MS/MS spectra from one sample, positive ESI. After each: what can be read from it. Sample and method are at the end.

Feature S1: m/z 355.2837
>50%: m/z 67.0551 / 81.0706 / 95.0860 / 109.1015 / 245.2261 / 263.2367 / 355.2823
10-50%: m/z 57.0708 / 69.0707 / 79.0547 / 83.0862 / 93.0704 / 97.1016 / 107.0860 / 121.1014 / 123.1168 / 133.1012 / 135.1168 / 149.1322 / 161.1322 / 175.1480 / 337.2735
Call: C21H38O4, seen as [M+H]+: MG 18:2. Double-bond position and branching are not determined. Compound class: monoacylglycerol. Retention time: 39.8 min.
Assigned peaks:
- 355.2823 C21H39O4+ precursor
- 175.1480 C13H19+ (loss of C8H20O4)
- 161.1322 C12H17+ (loss of C9H22O4)
- 149.1322 C11H17+
- 135.1168 C10H15+
- 133.1012 C10H13+
- 123.1168 C9H15+
- 121.1014 C9H13+
- 109.1015 C8H13+
- 107.0860 C8H11+
- 97.1016 C7H13+
- 95.0860 C7H11+
- 93.0704 C7H9+
- 83.0862 C6H11+
- 81.0706 C6H9+
- 79.0547 C6H7+

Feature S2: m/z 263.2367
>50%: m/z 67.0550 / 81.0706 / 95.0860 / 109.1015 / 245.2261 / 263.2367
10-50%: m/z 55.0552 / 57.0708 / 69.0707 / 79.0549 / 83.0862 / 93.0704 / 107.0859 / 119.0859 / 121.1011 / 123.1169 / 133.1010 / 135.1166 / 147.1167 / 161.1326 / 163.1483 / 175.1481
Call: Ion formula C18H31O+; adduct and structure open. Likely class: Fatty Acyls. (p = 1.00) Co-elutes with S1, which gives this ion as a fragment: possibly formed in the source. Retention time: 39.8 min.
Assigned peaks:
- 263.2367 C18H31O+ precursor
- 175.1481 C13H19+ (loss of C5H12O)
- 163.1483 C12H19+ (loss of C6H12O)
- 161.1326 C12H17+ (loss of C6H14O)
- 147.1167 C11H15+ (loss of C7H16O)
- 135.1166 C10H15+ (loss of C8H16O)
- 133.1010 C10H13+ (loss of C8H18O)
- 123.1169 C9H15+ (loss of C9H16O)
- 121.1011 C9H13+ (loss of C9H18O)
- 119.0859 C9H11+ (loss of C9H20O)
- 109.1015 C8H13+ (loss of C10H18O)
- 107.0859 C8H11+ (loss of C10H20O)
- 95.0860 C7H11+ (loss of C11H20O)
- 93.0704 C7H9+ (loss of C11H22O)
- 83.0862 C6H11+ (loss of C12H20O)
- 81.0706 C6H9+ (loss of C12H22O)
- 79.0549 C6H7+ (loss of C12H24O)
- 69.0707 C5H9+ (loss of C13H22O)
- 67.0550 C5H7+ (loss of C13H24O)
- 57.0708 C4H9+
- 55.0552 C4H7+

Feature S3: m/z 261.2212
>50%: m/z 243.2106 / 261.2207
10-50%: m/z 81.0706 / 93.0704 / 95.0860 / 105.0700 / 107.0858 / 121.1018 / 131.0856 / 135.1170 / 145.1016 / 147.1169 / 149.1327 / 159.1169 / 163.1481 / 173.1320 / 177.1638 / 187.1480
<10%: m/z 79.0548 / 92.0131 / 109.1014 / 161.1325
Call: Ion formula C18H29O+; adduct and structure open. (p = 1.00). Retention time: 39.9 min.
Assigned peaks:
- 261.2207 C18H29O+ precursor
- 243.2106 C18H27+ (loss of H2O)
- 187.1480 C14H19+ (loss of C4H10O)
- 177.1638 C13H21+ (loss of C5H8O)
- 163.1481 C12H19+ (loss of C6H10O)
- 161.1325 C12H17+ (loss of C6H12O)
- 159.1169 C12H15+ (loss of C6H14O)
- 149.1327 C11H17+ (loss of C7H12O)
- 147.1169 C11H15+ (loss of C7H14O)
- 145.1016 C11H13+ (loss of C7H16O)
- 135.1170 C10H15+ (loss of C8H14O)
- 131.0856 C10H11+ (loss of C8H18O)
- 121.1018 C9H13+ (loss of C9H16O)
- 109.1014 C8H13+ (loss of C10H16O)
- 107.0858 C8H11+ (loss of C10H18O)
- 105.0700 C8H9+ (loss of C10H20O)
- 95.0860 C7H11+ (loss of C11H18O)
- 93.0704 C7H9+ (loss of C11H20O)
- 81.0706 C6H9+ (loss of C12H20O)
- 79.0548 C6H7+ (loss of C12H22O)

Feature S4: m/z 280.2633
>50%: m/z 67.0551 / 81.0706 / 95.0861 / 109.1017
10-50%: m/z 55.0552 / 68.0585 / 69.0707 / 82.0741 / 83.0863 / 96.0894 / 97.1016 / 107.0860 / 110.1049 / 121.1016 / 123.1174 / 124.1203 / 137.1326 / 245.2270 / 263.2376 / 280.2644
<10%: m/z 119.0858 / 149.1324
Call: Ion formula C18H34NO+; adduct and structure open. Likely class: Fatty Acyls. (p = 1.00). Retention time: 40.0 min.
Assigned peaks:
- 280.2644 C18H34NO+ precursor
- 263.2376 C18H31O+ (loss of NH3)
- 245.2270 C18H29+ (loss of H2O + NH3)
- 149.1324 C11H17+ (loss of C7H17NO)
- 137.1326 C10H17+ (loss of C8H17NO)
- 123.1174 C9H15+ (loss of C9H19NO)
- 121.1016 C9H13+ (loss of C9H21NO)
- 119.0858 C9H11+ (loss of C9H23NO)
- 109.1017 C8H13+ (loss of C10H21NO)
- 107.0860 C8H11+ (loss of C10H23NO)
- 97.1016 C7H13+ (loss of C11H21NO)
- 95.0861 C7H11+ (loss of C11H23NO)
- 83.0863 C6H11+ (loss of C12H23NO)
- 81.0706 C6H9+ (loss of C12H25NO)
- 69.0707 C5H9+
- 67.0551 C5H7+
- 55.0552 C4H7+

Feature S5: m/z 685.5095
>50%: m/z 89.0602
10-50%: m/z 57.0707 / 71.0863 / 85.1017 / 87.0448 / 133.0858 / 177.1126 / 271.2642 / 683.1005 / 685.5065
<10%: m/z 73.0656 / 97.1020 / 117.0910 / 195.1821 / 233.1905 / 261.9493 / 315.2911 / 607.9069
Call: C35H73O12+; most likely C35H72O12 as [M+H]+. No structure assigned. Likely class: Organooxygen compounds. (p = 0.96). Retention time: 40.1 min.
Possible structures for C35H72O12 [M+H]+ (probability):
- CCCCCCCCCCCCCOCCOCCOCCOCCOCCOCCOCCOCCOCCOCCOCCO (30%)
- CC(C)CCCCCCCCCCOCCOCCOCCOCCOCCOCCOCCOCCOCCOCCOCCO (9%)
- CCCCCCC(C)CCCCCOCCOCCOCCOCCOCCOCCOCCOCCOCCOCCOCCO (in silico) (3%)
- none of these (58%)
Assigned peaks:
- 685.5065 C35H73O12+ precursor
- 315.2911 C19H39O3+
- 271.2642 C17H35O2+
- 233.1905 C16H25O+
- 177.1126 C8H17O4+
- 133.0858 C6H13O3+
- 117.0910 C6H13O2+
- 97.1020 C7H13+
- 89.0602 C4H9O2+
- 87.0448 C4H7O2+
- 85.1017 C6H13+
- 73.0656 C4H9O+
- 71.0863 C5H11+
- 57.0707 C4H9+

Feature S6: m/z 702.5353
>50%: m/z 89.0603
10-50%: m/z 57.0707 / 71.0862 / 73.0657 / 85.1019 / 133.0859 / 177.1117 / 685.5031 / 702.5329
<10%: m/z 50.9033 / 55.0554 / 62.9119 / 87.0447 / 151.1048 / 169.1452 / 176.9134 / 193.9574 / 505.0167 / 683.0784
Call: C35H76NO12+; most likely C35H72O12 as [M+NH4]+. No structure assigned. (p = 0.92). Retention time: 40.2 min.
Possible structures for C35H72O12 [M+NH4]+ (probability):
- CCCCCCCCCCCCCOCCOCCOCCOCCOCCOCCOCCOCCOCCOCCOCCO (30%)
- CC(C)CCCCCCCCCCOCCOCCOCCOCCOCCOCCOCCOCCOCCOCCOCCO (8%)
- none of these (62%)
Assigned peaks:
- 702.5329 C35H76NO12+ precursor
- 133.0859 C6H13O3+
- 89.0603 C4H9O2+
- 87.0447 C4H7O2+
- 85.1019 C6H13+
- 73.0657 C4H9O+
- 71.0862 C5H11+
- 57.0707 C4H9+
- 55.0554 C4H7+

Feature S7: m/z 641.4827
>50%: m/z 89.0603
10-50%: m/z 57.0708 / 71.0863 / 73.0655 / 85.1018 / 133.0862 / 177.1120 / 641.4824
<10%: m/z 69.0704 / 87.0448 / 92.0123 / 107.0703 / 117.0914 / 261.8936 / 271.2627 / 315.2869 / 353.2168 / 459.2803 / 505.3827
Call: C33H69O11+; most likely C33H68O11 as [M+H]+. No structure assigned. Likely class: Organooxygen compounds. (p = 0.97). Retention time: 40.2 min.
Possible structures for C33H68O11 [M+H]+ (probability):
- C13-Alcohol-10-ethoxylate, CCCCCCCCCCCCCOCCOCCOCCOCCOCCOCCOCCOCCOCCOCCO (30%)
- CC(C)CCCCCCCCCCOCCOCCOCCOCCOCCOCCOCCOCCOCCOCCO (7%)
- none of these (63%)
Assigned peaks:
- 641.4824 C33H69O11+ precursor
- 459.2803 C20H43O11+ (loss of C13H26)
- 177.1120 C8H17O4+
- 133.0862 C6H13O3+
- 117.0914 C6H13O2+
- 107.0703 C4H11O3+
- 89.0603 C4H9O2+
- 87.0448 C4H7O2+
- 85.1018 C6H13+
- 73.0655 C4H9O+
- 71.0863 C5H11+
- 57.0708 C4H9+

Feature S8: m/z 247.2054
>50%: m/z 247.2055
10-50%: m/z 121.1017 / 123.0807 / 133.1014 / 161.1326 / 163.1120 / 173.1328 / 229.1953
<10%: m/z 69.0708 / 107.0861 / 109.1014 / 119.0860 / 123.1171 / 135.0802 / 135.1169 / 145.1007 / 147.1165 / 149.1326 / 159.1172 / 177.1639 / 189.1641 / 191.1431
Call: Ion formula C17H27O+; adduct and structure open. Likely class: Prenol lipids. (p = 1.00). Retention time: 40.3 min.
Possible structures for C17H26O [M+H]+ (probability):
- Acetylcedrene, CC(=O)C1=C(C)C2CC3(C1)C(C)CCC3C2(C)C (9%)
- C=C1CCC23CC1C(C)(C)C2C(C(C)=O)CC3C (4%)
- none of these (87%)
Assigned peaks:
- 247.2055 C17H27O+ precursor
- 229.1953 C17H25+ (loss of H2O)
- 191.1431 C13H19O+ (loss of C4H8)
- 189.1641 C14H21+ (loss of C3H6O)
- 177.1639 C13H21+ (loss of C4H6O)
- 173.1328 C13H17+ (loss of C4H10O)
- 163.1120 C11H15O+ (loss of C6H12)
- 161.1326 C12H17+ (loss of C5H10O)
- 159.1172 C12H15+ (loss of C5H12O)
- 149.1326 C11H17+ (loss of C6H10O)
- 147.1165 C11H15+ (loss of C6H12O)
- 145.1007 C11H13+ (loss of C6H14O)
- 135.1169 C10H15+ (loss of C7H12O)
- 135.0802 C9H11O+ (loss of C8H16)
- 133.1014 C10H13+ (loss of C7H14O)
- 123.1171 C9H15+ (loss of C8H12O)
- 123.0807 C8H11O+ (loss of C9H16)
- 121.1017 C9H13+ (loss of C8H14O)
- 119.0860 C9H11+ (loss of C8H16O)
- 109.1014 C8H13+ (loss of C9H14O)
- 107.0861 C8H11+ (loss of C9H16O)
- 69.0708 C5H9+ (loss of C12H18O)

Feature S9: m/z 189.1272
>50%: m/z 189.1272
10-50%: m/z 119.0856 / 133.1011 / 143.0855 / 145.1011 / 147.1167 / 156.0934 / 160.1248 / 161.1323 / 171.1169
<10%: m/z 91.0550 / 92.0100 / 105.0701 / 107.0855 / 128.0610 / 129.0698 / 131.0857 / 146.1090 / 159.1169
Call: Ion formula C13H17O+; adduct and structure open. (p = 1.00). Retention time: 40.3 min.
Assigned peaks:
- 189.1272 C13H17O+ precursor
- 171.1169 C13H15+ (loss of H2O)
- 161.1323 C12H17+ (loss of CO)
- 160.1248 C12H16+•
- 159.1169 C12H15+ (loss of CH2O)
- 156.0934 C12H12+•
- 147.1167 C11H15+ (loss of C2H2O)
- 145.1011 C11H13+ (loss of C2H4O)
- 143.0855 C11H11+ (loss of C2H6O)
- 133.1011 C10H13+ (loss of C3H4O)
- 131.0857 C10H11+ (loss of C3H6O)
- 129.0698 C10H9+ (loss of C3H8O)
- 119.0856 C9H11+ (loss of C4H6O)
- 107.0855 C8H11+ (loss of C5H6O)
- 105.0701 C8H9+ (loss of C5H8O)
- 91.0550 C7H7+ (loss of C6H10O)

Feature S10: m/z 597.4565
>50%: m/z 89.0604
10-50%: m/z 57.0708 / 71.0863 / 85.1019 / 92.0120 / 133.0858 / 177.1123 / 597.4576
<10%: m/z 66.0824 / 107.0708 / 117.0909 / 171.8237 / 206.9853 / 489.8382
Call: C31H65O10+; most likely C31H64O10 as [M+H]+. No structure assigned. Likely class: Organooxygen compounds. (p = 0.96). Retention time: 40.4 min.
Possible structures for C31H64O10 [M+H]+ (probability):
- CCCCCCCCCCCCCOCCOCCOCCOCCOCCOCCOCCOCCOCCO (29%)
- CC(C)CCCCCCCCCCOCCOCCOCCOCCOCCOCCOCCOCCOCCO (6%)
- CCCCCCCCCCC(C)COCCOCCOCCOCCOCCOCCOCCOCCOCCO (3%)
- none of these (62%)
Assigned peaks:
- 597.4576 C31H65O10+ precursor
- 177.1123 C8H17O4+
- 133.0858 C6H13O3+
- 117.0909 C6H13O2+
- 107.0708 C4H11O3+
- 89.0604 C4H9O2+
- 85.1019 C6H13+
- 71.0863 C5H11+
- 57.0708 C4H9+

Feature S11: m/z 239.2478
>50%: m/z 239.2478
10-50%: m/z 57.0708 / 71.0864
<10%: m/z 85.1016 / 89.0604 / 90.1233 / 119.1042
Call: Ion formula C15H31N2+; adduct and structure open. (p = 0.99). Retention time: 40.5 min.
Assigned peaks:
- 239.2478 C15H31N2+ precursor
- 85.1016 C6H13+ (loss of C9H18N2)
- 71.0864 C5H11+ (loss of C10H20N2)
- 57.0708 C4H9+ (loss of C11H22N2)

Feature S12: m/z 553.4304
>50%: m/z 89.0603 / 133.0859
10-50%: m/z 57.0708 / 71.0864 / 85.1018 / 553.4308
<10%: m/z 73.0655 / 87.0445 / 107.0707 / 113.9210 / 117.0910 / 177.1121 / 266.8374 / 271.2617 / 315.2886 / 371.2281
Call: C29H61O9+; most likely C29H60O9 as [M+H]+. No structure assigned. Likely class: Organooxygen compounds. (p = 0.97). Retention time: 40.7 min.
Possible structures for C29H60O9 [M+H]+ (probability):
- CCCCCCCCCCCCCOCCOCCOCCOCCOCCOCCOCCOCCO (27%)
- CCCCCCC(C)CCCCCOCCOCCOCCOCCOCCOCCOCCOCCO (in silico) (3%)
- none of these (70%)
Assigned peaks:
- 553.4308 C29H61O9+ precursor
- 371.2281 C16H35O9+ (loss of C13H26)
- 177.1121 C8H17O4+
- 133.0859 C6H13O3+
- 117.0910 C6H13O2+
- 89.0603 C4H9O2+
- 85.1018 C6H13+
- 73.0655 C4H9O+
- 71.0864 C5H11+
- 57.0708 C4H9+

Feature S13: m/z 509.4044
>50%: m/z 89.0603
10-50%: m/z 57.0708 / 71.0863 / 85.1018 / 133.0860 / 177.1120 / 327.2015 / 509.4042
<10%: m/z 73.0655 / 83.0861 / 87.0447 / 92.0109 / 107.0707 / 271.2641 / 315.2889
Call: C27H57O8+; most likely C27H56O8 as [M+H]+. No structure assigned. (p = 0.98). Retention time: 40.8 min.
Possible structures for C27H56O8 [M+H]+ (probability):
- CCCCCCCCCCCCCOCCOCCOCCOCCOCCOCCOCCO (30%)
- CC(C)CCCCCCCCCCOCCOCCOCCOCCOCCOCCOCCO (10%)
- none of these (60%)
Assigned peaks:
- 509.4042 C27H57O8+ precursor
- 327.2015 C14H31O8+ (loss of C13H26)
- 271.2641 C17H35O2+
- 107.0707 C4H11O3+
- 85.1018 C6H13+
- 73.0655 C4H9O+
- 71.0863 C5H11+
- 57.0708 C4H9+

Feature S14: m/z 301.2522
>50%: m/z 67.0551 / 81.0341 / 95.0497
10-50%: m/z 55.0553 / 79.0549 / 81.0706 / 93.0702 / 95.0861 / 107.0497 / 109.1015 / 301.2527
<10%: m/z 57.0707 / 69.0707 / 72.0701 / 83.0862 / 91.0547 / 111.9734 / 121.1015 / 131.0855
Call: Ion formula C21H33O+; adduct and structure open. (p = 0.99). Retention time: 40.9 min.
Possible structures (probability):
- 2-[(1E,8Z,11Z)-heptadeca-1,8,11-trienyl]furan, CCCCCC=CCC=CCCCCCC=Cc1ccco1 as [M+H]+ (44%)
- 1,4-Epoxy-16-hydroxyheneicos-1,3,12,14-tetraene, CCCCCC(O)C=CC=CCCCCCCCc1ccco1 as [M+H-H2O]+ (9%)
- none of these (47%)
Assigned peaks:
- 301.2527 C21H33O+ precursor
- 131.0855 C10H11+ (loss of C11H22O)
- 121.1015 C9H13+ (loss of C12H20O)
- 109.1015 C8H13+ (loss of C13H20O)
- 107.0497 C7H7O+ (loss of C14H26)
- 95.0861 C7H11+
- 95.0497 C6H7O+
- 93.0702 C7H9+
- 91.0547 C7H7+
- 83.0862 C6H11+
- 81.0706 C6H9+
- 81.0341 C5H5O+
- 79.0549 C6H7+
- 69.0707 C5H9+
- 67.0551 C5H7+
- 57.0707 C4H9+
- 55.0553 C4H7+

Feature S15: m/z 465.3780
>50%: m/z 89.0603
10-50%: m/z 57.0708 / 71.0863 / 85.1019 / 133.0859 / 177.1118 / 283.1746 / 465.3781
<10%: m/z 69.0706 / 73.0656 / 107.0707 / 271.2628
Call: C25H53O7+; most likely C25H52O7 as [M+H]+. No structure assigned. Likely class: Organooxygen compounds. (p = 0.97). Retention time: 41.0 min.
Possible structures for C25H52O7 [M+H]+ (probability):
- CCCCCCCCCCCCCOCCOCCOCCOCCOCCOCCO (30%)
- CC(C)CCCCCCCCCCOCCOCCOCCOCCOCCOCCO (12%)
- none of these (58%)
Assigned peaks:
- 465.3781 C25H53O7+ precursor
- 107.0707 C4H11O3+
- 85.1019 C6H13+
- 73.0656 C4H9O+
- 71.0863 C5H11+
- 57.0708 C4H9+

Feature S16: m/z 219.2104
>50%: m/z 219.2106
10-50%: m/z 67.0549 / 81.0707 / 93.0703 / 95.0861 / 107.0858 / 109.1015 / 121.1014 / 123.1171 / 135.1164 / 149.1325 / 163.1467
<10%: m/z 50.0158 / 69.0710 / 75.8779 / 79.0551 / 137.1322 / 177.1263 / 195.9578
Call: Ion formula C16H27+; adduct and structure open. (p = 1.00). Retention time: 41.0 min.
Assigned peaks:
- 219.2106 C16H27+ precursor
- 149.1325 C11H17+ (loss of C5H10)
- 137.1322 C10H17+ (loss of C6H10)
- 135.1164 C10H15+ (loss of C6H12)
- 123.1171 C9H15+ (loss of C7H12)
- 121.1014 C9H13+ (loss of C7H14)
- 109.1015 C8H13+ (loss of C8H14)
- 107.0858 C8H11+ (loss of C8H16)
- 95.0861 C7H11+ (loss of C9H16)
- 93.0703 C7H9+ (loss of C9H18)
- 81.0707 C6H9+ (loss of C10H18)
- 79.0551 C6H7+ (loss of C10H20)
- 69.0710 C5H9+ (loss of C11H18)
- 67.0549 C5H7+ (loss of C11H20)
- 50.0158 C4H2+•

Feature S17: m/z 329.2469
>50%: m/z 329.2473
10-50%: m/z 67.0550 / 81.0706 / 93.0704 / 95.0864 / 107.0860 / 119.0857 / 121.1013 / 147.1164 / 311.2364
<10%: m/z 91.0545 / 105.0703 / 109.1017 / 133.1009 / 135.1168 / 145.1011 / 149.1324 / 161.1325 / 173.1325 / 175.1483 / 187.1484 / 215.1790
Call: Ion formula C22H33O2+; adduct and structure open. (p = 1.00). Retention time: 41.0 min.
Assigned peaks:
- 329.2473 C22H33O2+ precursor
- 187.1484 C14H19+ (loss of C8H14O2)
- 175.1483 C13H19+ (loss of C9H14O2)
- 173.1325 C13H17+ (loss of C9H16O2)
- 161.1325 C12H17+ (loss of C10H16O2)
- 149.1324 C11H17+ (loss of C11H16O2)
- 147.1164 C11H15+ (loss of C11H18O2)
- 145.1011 C11H13+ (loss of C11H20O2)
- 135.1168 C10H15+ (loss of C12H18O2)
- 133.1009 C10H13+ (loss of C12H20O2)
- 121.1013 C9H13+
- 119.0857 C9H11+
- 109.1017 C8H13+
- 107.0860 C8H11+
- 105.0703 C8H9+
- 95.0864 C7H11+
- 93.0704 C7H9+
- 91.0545 C7H7+
- 81.0706 C6H9+
- 67.0550 C5H7+

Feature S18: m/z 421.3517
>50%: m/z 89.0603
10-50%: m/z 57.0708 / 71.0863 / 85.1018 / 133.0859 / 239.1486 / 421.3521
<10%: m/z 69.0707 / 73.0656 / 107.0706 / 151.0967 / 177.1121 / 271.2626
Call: C23H49O6+; most likely C23H48O6 as [M+H]+. No structure assigned. (p = 0.98). Retention time: 41.2 min.
Possible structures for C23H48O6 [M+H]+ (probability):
- 2-[2-[2-[2-(2-tridecoxyethoxy)ethoxy]ethoxy]ethoxy]ethanol, CCCCCCCCCCCCCOCCOCCOCCOCCOCCO (48%)
- none of these (52%)
Assigned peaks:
- 421.3521 C23H49O6+ precursor
- 107.0706 C4H11O3+
- 85.1018 C6H13+
- 73.0656 C4H9O+
- 71.0863 C5H11+
- 57.0708 C4H9+

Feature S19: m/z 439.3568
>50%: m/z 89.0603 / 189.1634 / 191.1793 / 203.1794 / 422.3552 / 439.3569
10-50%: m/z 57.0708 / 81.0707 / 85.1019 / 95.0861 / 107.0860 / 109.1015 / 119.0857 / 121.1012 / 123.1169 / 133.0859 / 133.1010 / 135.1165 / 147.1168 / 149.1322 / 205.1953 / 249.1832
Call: Ion formula C30H47O2+; adduct and structure open. Likely class: Prenol lipids. (p = 1.00). Retention time: 41.2 min.
Assigned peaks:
- 439.3569 C30H47O2+ precursor
- 422.3552 C30H46O+•
- 205.1953 C15H25+
- 203.1794 C15H23+
- 191.1793 C14H23+
- 149.1322 C11H17+
- 147.1168 C11H15+
- 135.1165 C10H15+
- 133.1010 C10H13+
- 123.1169 C9H15+
- 121.1012 C9H13+
- 119.0857 C9H11+
- 109.1015 C8H13+
- 107.0860 C8H11+
- 95.0861 C7H11+
- 85.1019 C6H13+
- 81.0707 C6H9+
- 57.0708 C4H9+

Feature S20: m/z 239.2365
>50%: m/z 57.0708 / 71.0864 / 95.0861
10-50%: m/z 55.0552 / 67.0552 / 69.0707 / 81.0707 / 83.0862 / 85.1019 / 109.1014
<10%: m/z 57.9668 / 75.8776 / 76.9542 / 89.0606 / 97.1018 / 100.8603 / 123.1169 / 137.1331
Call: Ion formula C16H31O+; adduct and structure open. Likely class: Fatty Acyls. (p = 1.00). Retention time: 41.2 min.
Assigned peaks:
- 137.1331 C10H17+ (loss of C6H14O)
- 123.1169 C9H15+ (loss of C7H16O)
- 109.1014 C8H13+ (loss of C8H18O)
- 97.1018 C7H13+ (loss of C9H18O)
- 95.0861 C7H11+ (loss of C9H20O)
- 85.1019 C6H13+ (loss of C10H18O)
- 83.0862 C6H11+ (loss of C10H20O)
- 81.0707 C6H9+ (loss of C10H22O)
- 71.0864 C5H11+ (loss of C11H20O)
- 69.0707 C5H9+ (loss of C11H22O)
- 67.0552 C5H7+ (loss of C11H24O)
- 57.0708 C4H9+ (loss of C12H22O)
- 55.0552 C4H7+ (loss of C12H24O)

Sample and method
MS platform: Q Exactive
Study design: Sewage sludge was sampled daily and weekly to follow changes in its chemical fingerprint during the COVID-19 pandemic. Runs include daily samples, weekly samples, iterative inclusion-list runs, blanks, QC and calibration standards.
This injection: method: iterative inclusion list acquisition; material: sewage sludge
Data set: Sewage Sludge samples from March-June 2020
